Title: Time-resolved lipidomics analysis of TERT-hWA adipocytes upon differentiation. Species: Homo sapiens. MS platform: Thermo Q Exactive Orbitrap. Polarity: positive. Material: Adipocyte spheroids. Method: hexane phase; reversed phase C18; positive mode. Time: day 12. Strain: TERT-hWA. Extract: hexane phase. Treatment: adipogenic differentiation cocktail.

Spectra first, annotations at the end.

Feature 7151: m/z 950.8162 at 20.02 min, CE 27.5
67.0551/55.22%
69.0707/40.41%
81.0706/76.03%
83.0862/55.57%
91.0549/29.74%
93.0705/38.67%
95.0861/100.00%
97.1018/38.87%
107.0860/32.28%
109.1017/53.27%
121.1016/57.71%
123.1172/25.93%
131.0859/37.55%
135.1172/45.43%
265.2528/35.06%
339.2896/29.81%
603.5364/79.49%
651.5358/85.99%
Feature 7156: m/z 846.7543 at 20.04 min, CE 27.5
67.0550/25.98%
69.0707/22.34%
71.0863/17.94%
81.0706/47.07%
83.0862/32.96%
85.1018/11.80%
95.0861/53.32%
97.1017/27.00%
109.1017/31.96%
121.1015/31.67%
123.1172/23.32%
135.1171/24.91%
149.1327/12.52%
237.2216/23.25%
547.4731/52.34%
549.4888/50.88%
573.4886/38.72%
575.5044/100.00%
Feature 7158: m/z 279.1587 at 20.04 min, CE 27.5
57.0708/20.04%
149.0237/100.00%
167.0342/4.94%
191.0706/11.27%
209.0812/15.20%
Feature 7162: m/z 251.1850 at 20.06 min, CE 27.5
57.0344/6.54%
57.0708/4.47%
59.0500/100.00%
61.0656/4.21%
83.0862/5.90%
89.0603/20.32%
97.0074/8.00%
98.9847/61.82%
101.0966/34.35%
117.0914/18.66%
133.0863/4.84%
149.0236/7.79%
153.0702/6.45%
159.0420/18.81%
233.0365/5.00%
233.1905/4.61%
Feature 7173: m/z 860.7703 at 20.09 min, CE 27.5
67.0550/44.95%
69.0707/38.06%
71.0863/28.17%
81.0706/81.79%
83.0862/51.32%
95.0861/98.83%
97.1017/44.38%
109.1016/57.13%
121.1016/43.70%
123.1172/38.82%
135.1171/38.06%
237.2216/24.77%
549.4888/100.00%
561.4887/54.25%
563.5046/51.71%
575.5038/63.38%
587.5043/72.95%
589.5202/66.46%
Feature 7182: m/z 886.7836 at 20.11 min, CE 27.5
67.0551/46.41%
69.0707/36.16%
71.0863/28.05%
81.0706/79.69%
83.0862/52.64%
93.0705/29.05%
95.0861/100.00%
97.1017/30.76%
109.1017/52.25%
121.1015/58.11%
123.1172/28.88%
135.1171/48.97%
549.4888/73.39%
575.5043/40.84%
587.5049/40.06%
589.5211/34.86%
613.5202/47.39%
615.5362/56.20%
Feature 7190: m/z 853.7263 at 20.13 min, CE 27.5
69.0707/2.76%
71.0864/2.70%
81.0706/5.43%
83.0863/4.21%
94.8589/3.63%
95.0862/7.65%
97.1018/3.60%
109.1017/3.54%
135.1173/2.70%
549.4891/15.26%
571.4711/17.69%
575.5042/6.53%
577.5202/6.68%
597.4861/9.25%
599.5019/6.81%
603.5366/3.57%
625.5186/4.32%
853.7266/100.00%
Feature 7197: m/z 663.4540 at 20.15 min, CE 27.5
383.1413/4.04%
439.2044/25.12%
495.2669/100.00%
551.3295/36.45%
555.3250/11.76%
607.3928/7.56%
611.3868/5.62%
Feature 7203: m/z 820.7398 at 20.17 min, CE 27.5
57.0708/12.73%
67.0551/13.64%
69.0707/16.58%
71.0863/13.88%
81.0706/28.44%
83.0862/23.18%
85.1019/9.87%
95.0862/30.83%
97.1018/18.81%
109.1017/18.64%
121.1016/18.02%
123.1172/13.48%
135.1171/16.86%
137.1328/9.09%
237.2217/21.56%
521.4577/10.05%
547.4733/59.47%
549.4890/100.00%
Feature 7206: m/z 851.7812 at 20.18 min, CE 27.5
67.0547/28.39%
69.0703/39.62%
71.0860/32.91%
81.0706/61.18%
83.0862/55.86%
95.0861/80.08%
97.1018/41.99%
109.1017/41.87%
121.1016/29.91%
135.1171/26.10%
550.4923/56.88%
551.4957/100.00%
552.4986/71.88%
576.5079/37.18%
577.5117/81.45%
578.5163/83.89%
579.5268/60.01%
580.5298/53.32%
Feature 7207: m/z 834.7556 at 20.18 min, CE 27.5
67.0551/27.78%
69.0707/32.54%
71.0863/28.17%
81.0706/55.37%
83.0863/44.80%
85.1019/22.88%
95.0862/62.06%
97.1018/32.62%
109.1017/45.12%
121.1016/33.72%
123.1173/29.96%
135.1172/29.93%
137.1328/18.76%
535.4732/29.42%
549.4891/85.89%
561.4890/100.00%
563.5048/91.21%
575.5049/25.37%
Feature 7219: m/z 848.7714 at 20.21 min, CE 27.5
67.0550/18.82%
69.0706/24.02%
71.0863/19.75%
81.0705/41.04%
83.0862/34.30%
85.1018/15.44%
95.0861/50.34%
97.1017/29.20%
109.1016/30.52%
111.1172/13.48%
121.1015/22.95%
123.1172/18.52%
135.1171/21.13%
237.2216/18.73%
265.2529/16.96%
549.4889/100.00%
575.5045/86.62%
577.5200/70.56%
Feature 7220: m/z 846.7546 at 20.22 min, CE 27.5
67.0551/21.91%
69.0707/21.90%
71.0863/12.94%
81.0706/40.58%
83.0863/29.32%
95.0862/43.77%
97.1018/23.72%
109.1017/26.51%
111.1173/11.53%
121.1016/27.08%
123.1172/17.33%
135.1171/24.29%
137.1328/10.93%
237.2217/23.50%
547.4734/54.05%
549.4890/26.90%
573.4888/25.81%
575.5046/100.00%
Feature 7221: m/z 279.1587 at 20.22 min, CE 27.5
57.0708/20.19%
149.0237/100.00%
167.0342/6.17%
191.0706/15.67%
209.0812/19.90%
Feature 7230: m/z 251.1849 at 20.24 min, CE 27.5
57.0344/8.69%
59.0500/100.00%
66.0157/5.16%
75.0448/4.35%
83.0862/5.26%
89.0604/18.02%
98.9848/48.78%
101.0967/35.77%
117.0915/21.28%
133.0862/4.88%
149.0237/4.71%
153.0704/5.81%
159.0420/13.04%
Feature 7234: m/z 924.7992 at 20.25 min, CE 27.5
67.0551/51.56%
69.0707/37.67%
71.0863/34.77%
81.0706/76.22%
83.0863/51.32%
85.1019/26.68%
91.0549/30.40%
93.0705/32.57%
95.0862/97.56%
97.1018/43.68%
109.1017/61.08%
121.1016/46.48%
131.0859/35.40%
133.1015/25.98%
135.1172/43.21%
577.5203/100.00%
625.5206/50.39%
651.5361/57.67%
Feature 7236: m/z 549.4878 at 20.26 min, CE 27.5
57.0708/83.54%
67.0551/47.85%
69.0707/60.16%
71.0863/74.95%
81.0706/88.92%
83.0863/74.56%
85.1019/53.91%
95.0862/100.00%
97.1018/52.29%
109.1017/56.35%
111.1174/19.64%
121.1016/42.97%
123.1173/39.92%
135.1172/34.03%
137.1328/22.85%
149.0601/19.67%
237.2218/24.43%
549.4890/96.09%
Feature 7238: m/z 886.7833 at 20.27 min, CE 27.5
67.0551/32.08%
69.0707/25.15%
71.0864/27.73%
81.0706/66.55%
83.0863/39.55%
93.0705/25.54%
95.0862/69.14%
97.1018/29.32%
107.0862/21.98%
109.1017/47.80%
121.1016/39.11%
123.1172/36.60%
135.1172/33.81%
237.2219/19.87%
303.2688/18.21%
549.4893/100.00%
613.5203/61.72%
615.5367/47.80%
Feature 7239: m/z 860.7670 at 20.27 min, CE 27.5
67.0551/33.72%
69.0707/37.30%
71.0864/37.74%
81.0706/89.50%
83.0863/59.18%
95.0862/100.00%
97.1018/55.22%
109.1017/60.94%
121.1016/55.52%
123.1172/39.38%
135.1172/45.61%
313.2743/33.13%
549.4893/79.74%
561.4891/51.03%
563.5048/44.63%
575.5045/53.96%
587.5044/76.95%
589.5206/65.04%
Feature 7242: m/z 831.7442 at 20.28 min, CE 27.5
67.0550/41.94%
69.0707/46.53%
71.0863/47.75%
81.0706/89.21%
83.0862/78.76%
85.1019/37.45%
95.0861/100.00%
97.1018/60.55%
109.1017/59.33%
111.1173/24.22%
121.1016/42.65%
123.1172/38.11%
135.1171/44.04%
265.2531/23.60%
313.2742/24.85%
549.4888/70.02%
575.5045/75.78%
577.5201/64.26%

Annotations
7151 (950.8162): Lipid: TG 58:7 (C61H104O6, [M+NH4]+). Sum composition; the individual chains are not resolved.
Peak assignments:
- 67.0551 C5H7+
- 69.0707 C5H9+
- 81.0706 C6H9+
- 83.0862 C6H11+
- 91.0549 C7H7+
- 93.0705 C7H9+
- 95.0861 C7H11+
- 97.1018 C7H13+
- 107.0860 C8H11+
- 109.1017 C8H13+
- 121.1016 C9H13+
- 123.1172 C9H15+
- 131.0859 C10H11+
- 135.1172 C10H15+
- 265.2528 C18H33O+
- 339.2896 C21H39O3+
- 603.5364 C39H71O4+
- 651.5358 C43H71O4+
7156 (846.7543): Level 3: TG 50:3 | C53H96O6 | [M+NH4]+.
Peak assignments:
- 67.0550 C5H7+
- 69.0707 C5H9+
- 71.0863 C5H11+
- 81.0706 C6H9+
- 83.0862 C6H11+
- 85.1018 C6H13+
- 95.0861 C7H11+
- 97.1017 C7H13+
- 109.1017 C8H13+
- 121.1015 C9H13+
- 123.1172 C9H15+
- 135.1171 C10H15+
- 149.1327 C11H17+
- 237.2216 C16H29O+
- 547.4731 C35H63O4+
- 549.4888 C35H65O4+
- 573.4886 C37H65O4+
- 575.5044 C37H67O4+
7158 (279.1587): Ion C16H23O4+, likely [M+H]+ of C16H22O4; structure open.
Peak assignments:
- 57.0708 C4H9+
- 149.0237 C8H5O3+
- 167.0342 C8H7O4+
- 191.0706 C11H11O3+
- 209.0812 C11H13O4+
Ranked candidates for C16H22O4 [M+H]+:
- 2-O-pentan-2-yl 1-O-propyl benzene-1,2-dicarboxylate, CCCOC(=O)c1ccccc1C(=O)OC(C)CCC 6%
- Dibutyl phthalate, CCCCOC(=O)c1ccccc1C(=O)OCCCC 4%
- Diisobutyl phthalate, CC(C)COC(=O)c1ccccc1C(=O)OCC(C)C 3%
- none of these 87%
7162 (251.1850): Ion C12H27O5+, likely [M+H]+ of C12H26O5; structure open. Class: Organooxygen compounds.
Peak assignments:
- 57.0344 C3H5O+
- 57.0708 C4H9+
- 59.0500 C3H7O+
- 61.0656 C3H9O+
- 83.0862 C6H11+
- 89.0603 C4H9O2+
- 101.0966 C6H13O+
- 117.0914 C6H13O2+
- 133.0863 C6H13O3+
Ranked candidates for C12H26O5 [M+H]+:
- Tetrapropylene glycol, CC(O)COC(C)COC(C)COC(C)CO 31%
- 1-[2-[2-(2-hydroxypropoxy)propoxy]propoxy]propan-2-ol, CC(O)COCC(C)OCC(C)OCC(C)O 6%
- 3-[3-[3-(3-hydroxypropoxy)propoxy]propoxy]propan-1-ol, OCCCOCCCOCCCOCCCO 5%
- CC(O)COC(C)COCC(C)OCC(C)O 3%
- none of these 55%
7173 (860.7703): [M+NH4]+ of TG 51:3, C54H98O6 (rule-based lipid annotation). Sum composition; the individual chains are not resolved.
Peak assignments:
- 67.0550 C5H7+
- 69.0707 C5H9+
- 71.0863 C5H11+
- 81.0706 C6H9+
- 83.0862 C6H11+
- 95.0861 C7H11+
- 97.1017 C7H13+
- 109.1016 C8H13+
- 121.1016 C9H13+
- 123.1172 C9H15+
- 135.1171 C10H15+
- 237.2216 C16H29O+
- 549.4888 C35H65O4+
- 561.4887 C36H65O4+
- 563.5046 C36H67O4+
- 575.5038 C37H67O4+
- 587.5043 C38H67O4+
- 589.5202 C38H69O4+
7182 (886.7836): Lipid: TG 53:4 (C56H100O6, [M+NH4]+).
Peak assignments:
- 67.0551 C5H7+
- 69.0707 C5H9+
- 71.0863 C5H11+
- 81.0706 C6H9+
- 83.0862 C6H11+
- 93.0705 C7H9+
- 95.0861 C7H11+
- 97.1017 C7H13+
- 109.1017 C8H13+
- 121.1015 C9H13+
- 123.1172 C9H15+
- 135.1171 C10H15+
- 549.4888 C35H65O4+
- 575.5043 C37H67O4+
- 587.5049 C38H67O4+
- 589.5211 C38H69O4+
- 613.5202 C40H69O4+
- 615.5362 C40H71O4+
7190 (853.7263): Ion C53H98NaO6+, likely [M+Na]+ of C53H98O6; structure open.
Peak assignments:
- 69.0707 C5H9+
- 71.0864 C5H11+
- 81.0706 C6H9+
- 83.0863 C6H11+
- 95.0862 C7H11+
- 97.1018 C7H13+
- 109.1017 C8H13+
- 135.1173 C10H15+
- 571.4711 C35H64NaO4+
- 597.4861 C37H66NaO4+
- 599.5019 C37H68NaO4+
- 625.5186 C39H70NaO4+
- 853.7266 precursor
7197 (663.4540): Tris(2,4-di-tert-butylphenyl)phosphate, C42H63O4P, [M+H]+, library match (level 2). SMILES CC(C)(C)c1ccc(OP(=O)(Oc2ccc(C(C)(C)C)cc2C(C)(C)C)Oc2ccc(C(C)(C)C)cc2C(C)(C)C)c(C(C)(C)C)c1 A positional isomer or stereoisomer could give the same spectrum.
Peak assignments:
- 383.1413 C22H24O4P+
- 439.2044 C26H32O4P+
- 495.2669 C30H40O4P+
- 551.3295 C34H48O4P+
- 607.3928 C38H56O4P+
7203 (820.7398): Level 3: TG 48:2 | C51H94O6 | [M+NH4]+.
Peak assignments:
- 57.0708 C4H9+
- 67.0551 C5H7+
- 69.0707 C5H9+
- 71.0863 C5H11+
- 81.0706 C6H9+
- 83.0862 C6H11+
- 85.1019 C6H13+
- 95.0862 C7H11+
- 97.1018 C7H13+
- 109.1017 C8H13+
- 121.1016 C9H13+
- 123.1172 C9H15+
- 135.1171 C10H15+
- 137.1328 C10H17+
- 237.2217 C16H29O+
- 521.4577 C33H61O4+
- 547.4733 C35H63O4+
- 549.4890 C35H65O4+
7206 (851.7812): Ion formula C52H103N2O6+; adduct and structure open. This ion alone may not settle the call.
Peak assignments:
- 67.0547 C5H7+
- 69.0703 C5H9+
- 71.0860 C5H11+
- 81.0706 C6H9+
- 83.0862 C6H11+
- 95.0861 C7H11+
- 97.1018 C7H13+
- 109.1017 C8H13+
- 121.1016 C9H13+
- 135.1171 C10H15+
- 578.5163 C36H68NO4+
7207 (834.7556): [M+NH4]+ of TG 49:2, C52H96O6 (rule-based lipid annotation). Sum composition; the individual chains are not resolved.
Peak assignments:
- 67.0551 C5H7+
- 69.0707 C5H9+
- 71.0863 C5H11+
- 81.0706 C6H9+
- 83.0863 C6H11+
- 85.1019 C6H13+
- 95.0862 C7H11+
- 97.1018 C7H13+
- 109.1017 C8H13+
- 121.1016 C9H13+
- 123.1173 C9H15+
- 135.1172 C10H15+
- 137.1328 C10H17+
- 535.4732 C34H63O4+
- 549.4891 C35H65O4+
- 561.4890 C36H65O4+
- 563.5048 C36H67O4+
- 575.5049 C37H67O4+
7219 (848.7714): Lipid: TG 50:2 (C53H98O6, [M+NH4]+). Sum composition; the individual chains are not resolved.
Peak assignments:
- 67.0550 C5H7+
- 69.0706 C5H9+
- 71.0863 C5H11+
- 81.0705 C6H9+
- 83.0862 C6H11+
- 85.1018 C6H13+
- 95.0861 C7H11+
- 97.1017 C7H13+
- 109.1016 C8H13+
- 111.1172 C8H15+
- 121.1015 C9H13+
- 123.1172 C9H15+
- 135.1171 C10H15+
- 237.2216 C16H29O+
- 265.2529 C18H33O+
- 549.4889 C35H65O4+
- 575.5045 C37H67O4+
- 577.5200 C37H69O4+
7220 (846.7546): [M+NH4]+ of TG 50:3, C53H96O6 (rule-based lipid annotation). Only the total of carbons and double bonds is known.
Peak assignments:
- 67.0551 C5H7+
- 69.0707 C5H9+
- 71.0863 C5H11+
- 81.0706 C6H9+
- 83.0863 C6H11+
- 95.0862 C7H11+
- 97.1018 C7H13+
- 109.1017 C8H13+
- 111.1173 C8H15+
- 121.1016 C9H13+
- 123.1172 C9H15+
- 135.1171 C10H15+
- 137.1328 C10H17+
- 237.2217 C16H29O+
- 547.4734 C35H63O4+
- 549.4890 C35H65O4+
- 573.4888 C37H65O4+
- 575.5046 C37H67O4+
7221 (279.1587): Ion C16H23O4+, likely [M+H]+ of C16H22O4; structure open.
Peak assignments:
- 57.0708 C4H9+
- 149.0237 C8H5O3+
- 167.0342 C8H7O4+
- 191.0706 C11H11O3+
- 209.0812 C11H13O4+
Ranked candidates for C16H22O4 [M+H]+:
- 2-O-pentan-2-yl 1-O-propyl benzene-1,2-dicarboxylate, CCCOC(=O)c1ccccc1C(=O)OC(C)CCC 6%
- Dibutyl phthalate, CCCCOC(=O)c1ccccc1C(=O)OCCCC 4%
- Diisobutyl phthalate, CC(C)COC(=O)c1ccccc1C(=O)OCC(C)C 3%
- none of these 87%
7230 (251.1849): Ion C12H27O5+, likely [M+H]+ of C12H26O5; structure open. Class: Organooxygen compounds.
Peak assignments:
- 57.0344 C3H5O+
- 59.0500 C3H7O+
- 75.0448 C3H7O2+
- 83.0862 C6H11+
- 89.0604 C4H9O2+
- 101.0967 C6H13O+
- 117.0915 C6H13O2+
- 133.0862 C6H13O3+
Ranked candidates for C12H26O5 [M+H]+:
- Tetrapropylene glycol, CC(O)COC(C)COC(C)COC(C)CO 31%
- 1-[2-[2-(2-hydroxypropoxy)propoxy]propoxy]propan-2-ol, CC(O)COCC(C)OCC(C)OCC(C)O 6%
- 3-[3-[3-(3-hydroxypropoxy)propoxy]propoxy]propan-1-ol, OCCCOCCCOCCCOCCCO 5%
- CC(O)COC(C)COCC(C)OCC(C)O 3%
- none of these 55%
7234 (924.7992): Best ion formula, uncertain: C59H106NO6+.
Peak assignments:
- 67.0551 C5H7+
- 69.0707 C5H9+
- 71.0863 C5H11+
- 81.0706 C6H9+
- 83.0863 C6H11+
- 85.1019 C6H13+
- 91.0549 C7H7+
- 93.0705 C7H9+
- 95.0862 C7H11+
- 97.1018 C7H13+
- 109.1017 C8H13+
- 121.1016 C9H13+
- 131.0859 C10H11+
- 133.1015 C10H13+
- 135.1172 C10H15+
- 577.5203 C37H69O4+
- 625.5206 C41H69O4+
- 651.5361 C43H71O4+
7236 (549.4878): Ion formula C35H65O4+; adduct and structure open.
Peak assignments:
- 57.0708 C4H9+
- 67.0551 C5H7+
- 69.0707 C5H9+
- 71.0863 C5H11+
- 81.0706 C6H9+
- 83.0863 C6H11+
- 85.1019 C6H13+
- 95.0862 C7H11+
- 97.1018 C7H13+
- 109.1017 C8H13+
- 111.1174 C8H15+
- 121.1016 C9H13+
- 123.1173 C9H15+
- 135.1172 C10H15+
- 137.1328 C10H17+
- 149.0601 C9H9O2+
- 237.2218 C16H29O+
- 549.4890 precursor
7238 (886.7833): Lipid: TG 53:4 (C56H100O6, [M+NH4]+). Sum composition; the individual chains are not resolved.
Peak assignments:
- 67.0551 C5H7+
- 69.0707 C5H9+
- 71.0864 C5H11+
- 81.0706 C6H9+
- 83.0863 C6H11+
- 93.0705 C7H9+
- 95.0862 C7H11+
- 97.1018 C7H13+
- 107.0862 C8H11+
- 109.1017 C8H13+
- 121.1016 C9H13+
- 123.1172 C9H15+
- 135.1172 C10H15+
- 237.2219 C16H29O+
- 303.2688 C21H35O+
- 549.4893 C35H65O4+
- 613.5203 C40H69O4+
- 615.5367 C40H71O4+
7239 (860.7670): triacylglycerol; TG 51:3; C54H98O6; [M+NH4]+. Only the total of carbons and double bonds is known.
Peak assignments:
- 67.0551 C5H7+
- 69.0707 C5H9+
- 71.0864 C5H11+
- 81.0706 C6H9+
- 83.0863 C6H11+
- 95.0862 C7H11+
- 97.1018 C7H13+
- 109.1017 C8H13+
- 121.1016 C9H13+
- 123.1172 C9H15+
- 135.1172 C10H15+
- 313.2743 C19H37O3+
- 549.4893 C35H65O4+
- 561.4891 C36H65O4+
- 563.5048 C36H67O4+
- 575.5045 C37H67O4+
- 587.5044 C38H67O4+
- 589.5206 C38H69O4+
7242 (831.7442): Best ion formula, uncertain: C53H99O6+.
Peak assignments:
- 67.0550 C5H7+
- 69.0707 C5H9+
- 71.0863 C5H11+
- 81.0706 C6H9+
- 83.0862 C6H11+
- 85.1019 C6H13+
- 95.0861 C7H11+
- 97.1018 C7H13+
- 109.1017 C8H13+
- 111.1173 C8H15+
- 121.1016 C9H13+
- 123.1172 C9H15+
- 135.1171 C10H15+
- 265.2531 C18H33O+
- 313.2742 C19H37O3+
- 549.4888 C35H65O4+
- 575.5045 C37H67O4+
- 577.5201 C37H69O4+
